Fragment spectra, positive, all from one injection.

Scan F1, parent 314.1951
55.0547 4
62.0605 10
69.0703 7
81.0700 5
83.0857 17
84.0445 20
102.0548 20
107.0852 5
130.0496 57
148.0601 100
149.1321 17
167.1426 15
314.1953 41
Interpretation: The ion is C16H28NO5+. Retention time: 737 s.
Peak formulas, by exact mass: 314.1953: C16H28NO5+ precursor; 167.1426: C11H19O+ loss of C5H9NO4; 149.1321: C11H17+ loss of C5H11NO5; 148.0601: C5H10NO4+ loss of C11H18O; 130.0496: C5H8NO3+ loss of C11H20O2; 107.0852: C8H11+; 102.0548: C4H8NO2+; 84.0445: C4H6NO+; 83.0857: C6H11+; 81.0700: C6H9+; 69.0703: C5H9+; 62.0605: C2H8NO+; 55.0547: C4H7+

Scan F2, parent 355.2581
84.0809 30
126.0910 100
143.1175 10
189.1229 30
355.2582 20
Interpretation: Likely formula C19H34N2O4 ([M+H]+, ion C19H35N2O4+). Class: Carboxylic acids and derivatives. Retention time: 737 s.
Peak formulas, by exact mass: 355.2582: C19H35N2O4+ precursor; 189.1229: C8H17N2O3+ loss of C11H18O; 143.1175: C7H15N2O+; 126.0910: C7H12NO+; 84.0809: C5H10N+

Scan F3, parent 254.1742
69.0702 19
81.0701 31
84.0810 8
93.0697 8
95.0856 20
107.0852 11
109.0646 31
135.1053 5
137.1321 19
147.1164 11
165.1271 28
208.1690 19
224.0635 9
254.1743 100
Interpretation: The ion is C14H24NO3+. Retention time: 741 s.
Peak formulas, by exact mass: 254.1743: C14H24NO3+ precursor; 208.1690: C13H22NO+ loss of CH2O2; 165.1271: C11H17O+ loss of C3H7NO2; 147.1164: C11H15+ loss of C3H9NO3; 137.1321: C10H17+ loss of C4H7NO3; 109.0646: C7H9O+ loss of C7H15NO2; 107.0852: C8H11+ loss of C6H13NO3; 95.0856: C7H11+ loss of C7H13NO3; 93.0697: C7H9+ loss of C7H15NO3; 84.0810: C5H10N+ loss of C9H14O3; 81.0701: C6H9+ loss of C8H15NO3; 69.0702: C5H9+ loss of C9H15NO3

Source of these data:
Run type: pooled QC
Method: positive ionization, MS/MS, C18 HPLC-HRMS
Data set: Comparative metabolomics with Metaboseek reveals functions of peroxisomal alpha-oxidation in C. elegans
